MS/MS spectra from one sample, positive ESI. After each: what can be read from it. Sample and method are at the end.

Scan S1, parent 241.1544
70.0654 [7%] "C4H8N+ loss of C8H13NO3"; 99.0441 [4%] "C5H7O2+ loss of C7H14N2O"; 135.0809 [3%]; 177.1388 [52%] "C11H17N2+ loss of CH2O2 + H2O"; 178.1421 [5%]; 205.1337 [14%] "C12H17N2O+ loss of 2 H2O"; 223.1441 [100%] "C12H19N2O2+ loss of H2O"; 224.1370 [4%]; 224.1481 [14%]; 241.1546 [35%] "C12H21N2O3+ (precursor)"
-> Composition C12H21N2O3+; not identified further. Observed at 2.0 min.

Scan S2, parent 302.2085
70.0654 [15%] "C4H8N+"; 72.0811 [58%] "C4H10N+"; 86.0966 [18%] "C5H12N+"; 125.0599 [6%] "C7H9O2+ loss of C7H19N3O2"; 132.1022 [7%] "C6H14NO2+ loss of C8H14N2O2"; 137.0601 [68%] "C8H9O2+ loss of C6H19N3O2"; 143.1182 [100%] "C7H15N2O+ loss of C7H13NO3"; 144.1214 [7%]; 171.1129 [32%] "C8H15N2O2+ loss of C6H13NO2"; 267.1227 [11%]
-> Likely formula C14H27N3O4 ([M+H]+, ion C14H28N3O4+). Observed at 2.1 min.
Chance of each structure for C14H27N3O4 [M+H]+: 0.19 Ala-Val-Leu, CC(C)CC(NC(=O)C(NC(=O)C(C)N)C(C)C)C(=O)O | 0.09 Ala-Val-Ile, CCC(C)C(NC(=O)C(NC(=O)C(C)N)C(C)C)C(=O)O | 0.72 none of these

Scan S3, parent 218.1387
86.0965 [13%]; 99.0441 [32%] "C5H7O2+ loss of C5H13NO2"; 127.0756 [9%] "C7H11O2+ loss of C3H9NO2"; 137.0965 [10%] "C9H13O+ loss of CH7NO3"; 139.0757 [12%] "C8H11O2+ loss of C2H9NO2"; 146.1178 [13%]; 155.1068 [12%] "C9H15O2+ loss of CH5NO2"; 165.0912 [30%] "C10H13O2+ loss of 2 H2O + NH3"; 183.1020 [100%] "C10H15O3+ loss of H2O + NH3"; 184.1054 [12%]
-> Composition C10H20NO4+; not identified further. Observed at 2.1 min.

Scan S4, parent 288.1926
72.0811 [33%] "C4H10N+"; 84.0809 [3%]; 86.0965 [30%] "C5H12N+"; 129.1025 [100%] "C6H13N2O+ loss of C7H13NO3"; 130.1058 [7%]; 130.1230 [13%] "C7H16NO+ loss of C6H10N2O3"; 132.1022 [15%] "C6H14NO2+ loss of C7H12N2O2"; 143.1182 [16%] "C7H15N2O+ loss of C6H11NO3"; 157.0972 [20%] "C7H13N2O2+ loss of C6H13NO2"; 171.1129 [3%]
-> Likely formula C13H25N3O4 ([M+H]+, ion C13H26N3O4+). Class: Carboxylic acids and derivatives. Observed at 2.2 min.
Chance of each structure for C13H25N3O4 [M+H]+: 0.32 Gly-Val-Leu, CC(C)CC(NC(=O)C(NC(=O)CN)C(C)C)C(=O)O | 0.07 Gly-Val-Ile, CCC(C)C(NC(=O)C(NC(=O)CN)C(C)C)C(=O)O | 0.61 none of these

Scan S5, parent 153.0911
79.0544 [10%] "C6H7+ loss of C3H6O2"; 93.0699 [81%] "C7H9+ loss of C2H4O2"; 95.0491 [22%] "C6H7O+ loss of C3H6O"; 107.0856 [15%] "C8H11+ loss of CH2O2"; 111.0805 [100%] "C7H11O+ loss of C2H2O"; 113.9638 [23%]; 125.0963 [10%] "C8H13O+ loss of CO"; 126.0916 [9%]; 135.0807 [9%] "C9H11O+ loss of H2O"; 153.0911 [20%] "C9H13O2+ (precursor)"
-> Composition C9H13O2+; not identified further. Observed at 2.4 min.

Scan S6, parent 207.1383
95.0855 [79%] "C7H11+ loss of C6H8O2"; 107.0856 [19%] "C8H11+ loss of C5H8O2"; 119.0857 [18%] "C9H11+ loss of C4H8O2"; 121.1013 [13%] "C9H13+ loss of C4H6O2"; 123.0806 [39%] "C8H11O+ loss of C5H8O"; 149.0962 [100%] "C10H13O+ loss of C3H6O"; 161.1325 [13%] "C12H17+ loss of CH2O2"; 165.1275 [13%] "C11H17O+ loss of C2H2O"; 189.1276 [18%] "C13H17O+ loss of H2O"; 207.1382 [51%] "C13H19O2+ (precursor)"
-> Composition C13H19O2+; not identified further. Observed at 2.3 min.
Chance of each structure for C13H18O2 [M+H]+: 0.08 4-Oxo-b-ionone, CC(=O)C=CC1=C(C)C(=O)CCC1(C)C | 0.05 3,5,5-trimethyl-4-[(E)-3-oxobut-1-enyl]cyclohex-2-en-1-one, CC(=O)C=CC1C(C)=CC(=O)CC1(C)C | 0.87 none of these

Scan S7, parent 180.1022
55.0547 [34%] "C4H7+ loss of C6H7NO2"; 80.0496 [100%] "C5H6N+ loss of C5H8O2"; 83.0493 [14%] "C5H7O+ loss of C5H7NO"; 94.0652 [9%] "C6H8N+ loss of C4H6O2"; 101.0598 [54%] "C5H9O2+ loss of C5H5N"; 111.9685 [8%]; 120.0810 [8%] "C8H10N+ loss of C2H4O2"; 123.0806 [11%] "C8H11O+ loss of C2H3NO"; 150.0915 [14%] "C9H12NO+ loss of CH2O"; 180.1021 [82%] "C10H14NO2+ (precursor)"
-> Composition C10H14NO2+; not identified further. Observed at 2.3 min.
Chance of each structure for C10H14NO2 [M]+: 0.16 carboxybutylpyridinium, O=C(O)CCCC[n+]1ccccc1 | 0.84 none of these

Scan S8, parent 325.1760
84.0809 [8%] "C5H10N+"; 101.0598 [5%] "C5H9O2+"; 112.0758 [12%] "C6H10NO+"; 130.0865 [15%] "C6H12NO2+ loss of C10H13NO3"; 140.0709 [10%] "C7H10NO2+ loss of C9H15NO3"; 181.0975 [4%] "C9H13N2O2+ loss of C7H12O3"; 207.1129 [7%] "C11H15N2O2+ loss of C5H10O3"; 225.1233 [10%] "C11H17N2O3+ loss of C5H8O2"; 307.1658 [8%] "C16H23N2O4+ loss of H2O"; 325.1765 [100%] "C16H25N2O5+ (precursor)"
-> Tentative composition C16H25N2O5+. Observed at 2.4 min.

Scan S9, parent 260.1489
95.0855 [48%] "C7H11+ loss of C5H11NO5"; 97.0648 [50%] "C6H9O+ loss of C6H13NO4"; 109.0649 [47%] "C7H9O+ loss of C5H13NO4"; 123.0806 [98%] "C8H11O+ loss of C4H11NO4"; 161.0960 [87%] "C11H13O+ loss of CH9NO4"; 179.1069 [68%] "C11H15O2+ loss of CH7NO3"; 189.0913 [100%] "C12H13O2+ loss of H9NO3"; 207.1017 [76%] "C12H15O3+ loss of 2 H2O + NH3"; 225.1121 [96%] "C12H17O4+ loss of H2O + NH3"; 243.1225 [74%] "C12H19O5+ loss of NH3"
-> Composition C12H22NO5+; not identified further. Observed at 2.5 min.

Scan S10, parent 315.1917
87.0441 [11%] "C4H7O2+"; 89.0597 [13%] "C4H9O2+"; 103.0390 [19%] "C4H7O3+"; 133.0862 [7%] "C6H13O3+ loss of C9H14N2O2"; 219.1493 [6%] "C13H19N2O+ loss of C2H8O4"; 237.1596 [7%] "C13H21N2O2+ loss of C2H6O3"; 261.1598 [7%] "C15H21N2O2+ loss of 3 H2O"; 279.1703 [7%] "C15H23N2O3+ loss of 2 H2O"; 297.1806 [8%] "C15H25N2O4+ loss of H2O"; 315.1914 [100%] "C15H27N2O5+ (precursor)"
-> Likely formula C15H26N2O5 ([M+H]+, ion C15H27N2O5+). Observed at 2.0 min.

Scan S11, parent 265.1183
83.0605 [4%] "C4H7N2+ loss of C9H10O4"; 84.0445 [19%] "C4H6NO+ loss of C9H11NO3"; 91.0542 [13%] "C7H7+ benzyl/tropylium"; 101.0710 [3%] "C4H9N2O+ loss of C9H8O3"; 129.0661 [14%] "C5H9N2O2+ loss of C8H8O2"; 130.0501 [100%] "C5H8NO3+ loss of C8H9NO"; 131.0534 [6%]; 136.0760 [16%] "C8H10NO+ loss of C5H7NO3"; 147.0766 [12%] "C5H11N2O3+ loss of C8H6O"; 265.1182 [2%] "C13H17N2O4+ (precursor)"
-> Neutral formula C13H16N2O4 ([M+H]+); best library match Phenylacetylglutamine, SMILES C(C(=O)NC(CCC(N)=O)C(=O)O)c1ccccc1. Class: Organic acids and derivatives / Carboxylic acids and derivatives. Observed at 2.0 min.

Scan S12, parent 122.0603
56.9653 [11%]; 70.0129 [20%]; 79.0181 [57%] "C5H3O+ loss of C2H5N"; 81.0700 [10%]; 88.0232 [19%]; 94.0652 [50%] "C6H8N+ loss of CO"; 95.0491 [26%] "C6H7O+ loss of HCN"; 95.0855 [10%]; 104.0495 [11%] "C7H6N+ loss of H2O"; 122.0602 [100%] "C7H8NO+ (precursor)"
-> Composition C7H8NO+; not identified further. Observed at 2.3 min.
Chance of each structure: 0.09 Benzamide, NC(=O)c1ccccc1 as [M+H]+ | 0.07 Gabaculine, NC1C=CC=C(C(=O)O)C1 as [M+H-H2O]+ | 0.03 NC=C1C=CC=CC1=O as [M+H]+ | 0.03 6-aminocyclohexa-1,3-diene-1-carboxylic acid, NC1CC=CC=C1C(=O)O as [M+H-H2O]+ | 0.78 none of these

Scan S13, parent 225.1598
73.0286 [2%]; 95.0855 [4%] "C7H11+ loss of C5H10N2O2"; 123.0806 [3%] "C8H11O+ loss of C4H10N2O"; 140.0470 [3%]; 155.0703 [6%]; 179.1544 [4%] "C11H19N2+ loss of CH2O2"; 181.0496 [5%]; 207.1493 [63%] "C12H19N2O+ loss of H2O"; 208.1528 [9%]; 225.1596 [100%] "C12H21N2O2+ (precursor)"
-> Likely formula C12H20N2O2 ([M+H]+, ion C12H21N2O2+). Observed at 2.4 min.

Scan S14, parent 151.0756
79.0544 [5%] "C6H7+ loss of C3H4O2"; 93.0699 [5%] "C7H9+ loss of C2H2O2"; 95.0492 [9%] "C6H7O+ loss of C3H4O"; 95.0856 [11%] "C7H11+ loss of C2O2"; 100.0244 [7%]; 105.0700 [16%] "C8H9+ loss of CH2O2"; 123.0806 [100%] "C8H11O+ loss of CO"; 124.0840 [11%]; 128.0195 [15%]; 151.0755 [10%] "C9H11O2+ (precursor)"
-> Composition C9H11O2+; not identified further. Observed at 2.2 min.

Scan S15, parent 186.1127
79.0544 [2%]; 81.0700 [15%] "C6H9+ loss of C3H7NO3"; 109.0649 [100%] "C7H9O+ loss of C2H7NO2"; 110.0682 [8%]; 111.0442 [8%] "C6H7O2+ loss of C3H9NO"; 123.0806 [21%] "C8H11O+ loss of CH5NO2"; 125.0963 [3%]; 141.0913 [3%]; 153.0911 [4%]; 169.0860 [20%] "C9H13O3+ loss of NH3"
-> Likely formula C9H12O3 ([M+NH4]+, ion C9H16NO3+). Observed at 2.4 min.
Chance of each structure for C9H12O3 [M+NH4]+: 0.08 3-methyl-2-(3-oxobutyl)-2H-furan-5-one, CC(=O)CCC1OC(=O)C=C1C | 0.03 3,5-dimethyl-5-(2-oxopropyl)furan-2-one, CC(=O)CC1(C)C=C(C)C(=O)O1 | 0.89 none of these

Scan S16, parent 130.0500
72.9374 [3%]; 83.0605 [5%]; 84.0445 [100%] "C4H6NO+ loss of CH2O2"; 84.0809 [7%]; 85.0478 [5%]; 86.0965 [7%]; 87.0041 [10%]; 97.0076 [6%]; 113.9639 [10%]; 130.0502 [19%] "C5H8NO3+ (precursor)"
-> Composition C5H8NO3+; not identified further. May be an in-source fragment. Observed at 2.0 min.

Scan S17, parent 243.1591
95.0491 [62%] "C6H7O+ loss of C7H16O3"; 99.0441 [51%] "C5H7O2+ loss of C8H16O2"; 101.0598 [36%] "C5H9O2+ loss of C8H14O2"; 109.0649 [34%] "C7H9O+ loss of C6H14O3"; 123.0806 [52%] "C8H11O+ loss of C5H12O3"; 125.0963 [35%] "C8H13O+ loss of C5H10O3"; 143.1069 [37%] "C8H15O2+ loss of C5H8O2"; 149.0962 [100%] "C10H13O+ loss of C3H10O3"; 153.0910 [38%] "C9H13O2+ loss of C4H10O2"; 207.1381 [100%] "C13H19O2+ loss of 2 H2O"
-> Precursor ion composition C13H23O4+; no structure assigned. Observed at 2.4 min.

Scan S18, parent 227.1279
95.0492 [100%] "C6H7O+ loss of C6H12O3"; 97.0762 [34%]; 99.0442 [48%] "C5H7O2+ loss of C7H12O2"; 109.0650 [31%] "C7H9O+ loss of C5H10O3"; 121.1016 [19%] "C9H13+ loss of C3H6O4"; 123.0807 [21%] "C8H11O+ loss of C4H8O3"; 149.0963 [29%] "C10H13O+ loss of C2H6O3"; 153.0913 [40%] "C9H13O2+ loss of C3H6O2"; 163.1117 [19%] "C11H15O+ loss of CH2O2 + H2O"; 227.1284 [52%] "C12H19O4+ (precursor)"
-> Level 4: C12H18O4 | [M+H]+. Observed at 2.1 min.

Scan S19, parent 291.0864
86.0965 [3%]; 123.0442 [48%] "C7H7O2+ loss of C8H8O4"; 124.0476 [4%]; 139.0393 [100%] "C7H7O3+ loss of C8H8O3"; 140.0427 [8%]; 147.0443 [16%] "C9H7O2+ loss of C6H8O4"; 165.0547 [16%] "C9H9O3+ loss of C6H6O3"; 179.0706 [4%] "C10H11O3+ loss of C5H4O3"; 207.0655 [9%] "C11H11O4+ loss of C4H4O2"; 291.0856 [4%] "C15H15O6+ (precursor)"
-> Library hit: epicatechin; C15H14O6; [M+H]+; Oc1cc(O)c2c(c1)OC(c1ccc(O)c(O)c1)C(O)C2. Could also be 3`,4,4`,5,7-Pentahydroxyflavan (Oc1cc(O)c2c(c1)OC(c1ccc(O)c(O)c1)CC2O). (Phenylpropanoids and polyketides > Flavonoids). Observed at 2.0 min.

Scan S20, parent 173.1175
55.0183 [3%]; 81.0700 [19%] "C6H9+ loss of C3H8O3"; 95.0855 [23%] "C7H11+ loss of C2H6O3"; 97.0648 [100%] "C6H9O+ loss of C3H8O2"; 98.0682 [7%]; 113.0598 [3%]; 123.0806 [19%] "C8H11O+ loss of CH6O2"; 141.0913 [69%] "C8H13O2+ loss of CH4O"; 142.0945 [7%]; 156.1019 [5%]
-> Likely formula C9H16O3 ([M+H]+, ion C9H17O3+). Observed at 2.2 min.
Chance of each structure for C9H16O3 [M+H]+: 0.11 methyl 3-(oxan-3-yl)propanoate, COC(=O)CCC1CCCOC1 | 0.89 none of these

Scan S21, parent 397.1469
70.0655 [3%]; 84.0809 [2%]; 167.0704 [100%] "C9H11O3+"; 168.0737 [4%]; 191.0703 [4%]; 234.0862 [8%]; 235.0943 [7%] "C11H16NaO4+ loss of C6H10O5"; 313.1075 [4%]; 345.1332 [9%]; 397.1469 [60%] "C17H26NaO9+ (precursor)"
-> Likely formula C17H26O9 ([M+Na]+, ion C17H26NaO9+). Observed at 2.2 min.
Chance of each structure for C17H26O9 [M+Na]+: 0.43 Dihydrosyringin, COc1cc(CCCO)cc(OC)c1OC1OC(CO)C(O)C(O)C1O | 0.57 none of these

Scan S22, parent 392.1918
86.0965 [6%]; 107.0493 [9%] "C7H7O+"; 135.0808 [6%] "C9H11O+"; 149.0235 [28%] "C8H5O3+"; 163.0753 [32%] "C10H11O2+"; 167.0704 [62%] "C9H11O3+"; 168.0737 [5%]; 195.1020 [32%] "C11H15O3+ loss of C6H15NO6"; 213.1124 [100%] "C11H17O4+ loss of C6H13NO5"; 214.1157 [11%]
-> Composition C17H30NO9+; not identified further. Class: Organooxygen compounds. Observed at 2.2 min.

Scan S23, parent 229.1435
71.0494 [10%] "C4H7O+ loss of C8H14O3"; 95.0491 [71%] "C6H7O+ loss of C6H14O3"; 99.0441 [100%] "C5H7O2+ loss of C7H14O2"; 109.0649 [31%] "C7H9O+ loss of C5H12O3"; 135.0807 [16%] "C9H11O+ loss of C3H10O3"; 151.1118 [17%] "C10H15O+ loss of C2H6O3"; 153.0911 [34%] "C9H13O2+ loss of C3H8O2"; 158.0964 [16%]; 169.1224 [33%] "C10H17O2+ loss of C2H4O2"; 211.1330 [12%] "C12H19O3+ loss of H2O"
-> Likely formula C12H20O4 ([M+H]+, ion C12H21O4+). Observed at 2.3 min.

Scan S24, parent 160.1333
62.0605 [100%] "C2H8NO+ loss of C6H10O"; 71.0858 [30%] "C5H11+ loss of C3H7NO2"; 72.9374 [13%]; 90.9477 [8%]; 99.0805 [16%] "C6H11O+ loss of C2H7NO"; 113.9638 [84%]; 131.9745 [26%]; 138.0344 [8%]; 143.1069 [17%] "C8H15O2+ loss of NH3"; 160.1331 [8%] "C8H18NO2+ (precursor)"
-> Composition C8H18NO2+; not identified further. Class: Organonitrogen compounds. Observed at 2.5 min.

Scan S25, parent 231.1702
72.0446 [6%] "C3H6NO+ loss of C8H17NO2"; 72.0811 [100%] "C4H10N+ loss of C7H13NO3"; 86.0965 [5%] "C5H12N+ loss of C6H11NO3"; 118.0501 [26%] "C4H8NO3+ loss of C7H15N"; 126.0916 [5%] "C7H12NO+ loss of C4H11NO2"; 130.0502 [5%] "C5H8NO3+ loss of C6H15N"; 132.1022 [47%] "C6H14NO2+ loss of C5H9NO"; 144.0809 [5%]; 158.0965 [11%]; 231.1703 [5%] "C11H23N2O3+ (precursor)"
-> Likely formula C11H22N2O3 ([M+H]+, ion C11H23N2O3+). Class: Carboxylic acids and derivatives. Observed at 2.0 min.

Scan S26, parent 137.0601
79.0214 [5%]; 81.0701 [4%] "C6H9+ loss of C2O2"; 91.0542 [23%] "C7H7+ loss of CH2O2"; 92.0575 [3%]; 94.0413 [4%] "C6H6O+•"; 94.0652 [3%]; 95.0856 [3%]; 122.0364 [14%] "C7H6O2+•"; 128.9510 [4%]; 137.0600 [100%] "C8H9O2+ (precursor)"
-> Composition C8H9O2+; not identified further. Observed at 2.0 min.

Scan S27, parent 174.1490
69.0702 [15%] "C5H9+ loss of C4H11NO2"; 93.0699 [9%] "C7H9+ loss of C2H11NO2"; 95.0856 [8%] "C7H11+ loss of C2H9NO2"; 97.0649 [10%] "C6H9O+ loss of C3H11NO"; 97.1013 [7%] "C7H13+ loss of C2H7NO2"; 125.0027 [11%]; 156.1020 [24%]; 156.1384 [100%] "C9H18NO+ loss of H2O"; 157.1414 [9%]; 174.1491 [43%] "C9H20NO2+ (precursor)"
-> Composition C9H20NO2+; not identified further. Observed at 2.0 min.

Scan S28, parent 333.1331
72.0811 [4%]; 86.0965 [6%]; 129.1026 [5%]; 137.0601 [100%] "C8H9O2+ loss of C10H12O4"; 138.0634 [9%]; 149.0599 [3%]; 167.0705 [97%] "C9H11O3+ loss of C9H10O3"; 168.0738 [11%]; 173.1287 [11%]; 187.1451 [4%]
-> Composition C18H21O6+; not identified further. Observed at 2.2 min.

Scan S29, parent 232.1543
83.0605 [15%]; 111.0806 [46%] "C7H11O+ loss of C4H11NO3"; 133.1015 [15%] "C10H13+ loss of CH9NO4"; 139.0757 [100%] "C8H11O2+ loss of C3H11NO2"; 154.1228 [15%] "C9H16NO+ loss of C2H6O3"; 157.0860 [21%] "C8H13O3+ loss of C3H9NO"; 172.1334 [48%] "C9H18NO2+ loss of C2H4O2"; 179.1069 [20%] "C11H15O2+ loss of 2 H2O + NH3"; 197.1175 [14%] "C11H17O3+ loss of H2O + NH3"; 232.1543 [26%] "C11H22NO4+ (precursor)"
-> Composition C11H22NO4+; not identified further. Observed at 2.2 min.

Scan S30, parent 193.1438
57.0340 [8%] "C3H5O+ loss of C6H16O3"; 59.0496 [100%] "C3H7O+ loss of C6H14O3"; 73.0651 [67%] "C4H9O+ loss of C5H12O3"; 74.0684 [5%]; 101.0597 [6%] "C5H9O2+ loss of C4H12O2"; 102.0550 [34%]; 107.0492 [5%]; 133.1014 [7%]; 135.0807 [19%]; 170.9731 [6%]
-> Likely formula C9H20O4 ([M+H]+, ion C9H21O4+). Class: Organooxygen compounds. Observed at 2.3 min.

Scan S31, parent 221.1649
59.0496 [2%] "C3H7O+ loss of C10H14N2"; 95.0604 [22%] "C5H7N2+ loss of C8H14O"; 95.0855 [3%] "C7H11+ loss of C6H10N2O"; 96.0681 [4%]; 141.0913 [4%]; 151.1230 [2%] "C9H15N2+ loss of C4H6O"; 159.1015 [6%]; 163.1230 [2%] "C10H15N2+ loss of C3H6O"; 203.1544 [2%] "C13H19N2+ loss of H2O"; 221.1648 [100%] "C13H21N2O+ (precursor)"
-> Likely formula C13H20N2O ([M+H]+, ion C13H21N2O+). Observed at 2.4 min.

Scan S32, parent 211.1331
71.0494 [11%] "C4H7O+ loss of C8H12O2"; 93.0699 [7%] "C7H9+ loss of C5H10O3"; 95.0491 [71%] "C6H7O+ loss of C6H12O2"; 99.0441 [100%] "C5H7O2+ loss of C7H12O"; 109.0649 [24%] "C7H9O+ loss of C5H10O2"; 133.1014 [7%] "C10H13+ loss of C2H6O3"; 135.0806 [15%] "C9H11O+ loss of C3H8O2"; 151.1119 [10%] "C10H15O+ loss of C2H4O2"; 153.0911 [28%] "C9H13O2+ loss of C3H6O"; 169.1224 [25%] "C10H17O2+ loss of C2H2O"
-> Composition C12H19O3+; not identified further. Observed at 2.3 min.

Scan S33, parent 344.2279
72.0811 [3%]; 86.0965 [2%]; 89.0597 [100%] "C4H9O2+"; 90.0631 [5%]; 133.0862 [58%] "C6H13O3+"; 134.0895 [4%]; 177.1124 [12%] "C8H17O4+ loss of C6H17NO4"; 187.1080 [4%]; 327.2013 [24%] "C14H31O8+ loss of NH3"; 328.2048 [4%]
-> heptaethylene glycol, OCCOCCOCCOCCOCCOCCOCCO; C14H30O8, [M+NH4]+. No standard was run. Class: Organooxygen compounds. Observed at 2.2 min.
Chance of each structure for C14H30O8 [M+NH4]+: 0.96 heptaethylene glycol, OCCOCCOCCOCCOCCOCCOCCO | 0.04 none of these

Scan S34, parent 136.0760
58.0292 [8%] "C2H4NO+ loss of C6H6"; 79.0544 [3%]; 81.0700 [3%]; 91.0542 [100%] "C7H7+ loss of CH3NO"; 92.0576 [7%]; 94.0651 [32%] "C6H8N+ loss of C2H2O"; 95.0855 [2%]; 105.0336 [12%] "C7H5O+ loss of CH5N"; 122.0364 [11%]; 136.0760 [83%] "C8H10NO+ (precursor)"
-> Composition C8H10NO+; not identified further. Observed at 2.0 min.

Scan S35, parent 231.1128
72.0810 [15%]; 118.0500 [9%]; 130.0654 [16%] "C9H8N+ indolylmethyl (quinolinium)"; 146.0602 [11%] "C9H8NO+ loss of C4H7NO"; 158.0965 [100%] "C11H12N+ loss of C2H3NO2"; 159.0997 [13%]; 168.0809 [15%] "C12H10N+ loss of CH5NO2"; 188.0709 [28%] "C11H10NO2+ loss of C2H5N"; 214.0865 [29%] "C13H12NO2+ loss of NH3"; 231.1128 [18%] "C13H15N2O2+ (precursor)"
-> C13H14N2O2, seen as [M+H]+. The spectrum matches Tetrahydroharman-3-carboxylic acid, CC1NC(C(=O)O)Cc2c1[nH]c1ccccc21 (MSI level 2). Compound class: Alkaloids and derivatives > Harmala alkaloids. Observed at 2.1 min.

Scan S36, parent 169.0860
79.0544 [29%] "C6H7+ loss of C3H6O3"; 81.0700 [64%] "C6H9+ loss of C3H4O3"; 95.0855 [64%] "C7H11+ loss of C2H2O3"; 105.0700 [15%] "C8H9+ loss of CH2O2 + H2O"; 107.0856 [15%] "C8H11+ loss of CH2O3"; 109.0649 [100%] "C7H9O+ loss of C2H4O2"; 111.0442 [14%] "C6H7O2+ loss of C3H6O"; 111.0805 [44%] "C7H11O+ loss of C2H2O2"; 123.0806 [74%] "C8H11O+ loss of CH2O2"; 125.0963 [26%] "C8H13O+ loss of CO2"
-> Composition C9H13O3+; not identified further. Observed at 2.4 min.

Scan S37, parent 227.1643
70.0654 [11%]; 95.0492 [100%] "C6H7O+ loss of C7H16O2"; 99.0441 [39%] "C5H7O2+ loss of C8H16O"; 109.0649 [16%] "C7H9O+ loss of C6H14O2"; 109.1013 [20%] "C8H13+ loss of C5H10O3"; 123.0806 [12%] "C8H11O+ loss of C5H12O2"; 135.0807 [10%]; 151.1120 [12%] "C10H15O+ loss of C3H8O2"; 153.0911 [48%] "C9H13O2+ loss of C4H10O"; 169.1225 [14%] "C10H17O2+ loss of C3H6O"
-> Level 4: C13H23O3+. Observed at 2.1 min.

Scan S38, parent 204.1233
79.0544 [9%] "C6H7+ loss of C3H11NO4"; 81.0700 [20%] "C6H9+ loss of C3H9NO4"; 95.0855 [21%] "C7H11+ loss of C2H7NO4"; 123.0806 [100%] "C8H11O+ loss of CH7NO3"; 124.0840 [9%]; 141.0912 [39%] "C8H13O2+ loss of CH5NO2"; 151.0754 [33%] "C9H11O2+ loss of 2 H2O + NH3"; 169.0859 [36%] "C9H13O3+ loss of H2O + NH3"; 187.0967 [75%] "C9H15O4+ loss of NH3"; 188.1001 [8%]
-> Likely formula C9H14O4 ([M+NH4]+, ion C9H18NO4+). Observed at 2.4 min.

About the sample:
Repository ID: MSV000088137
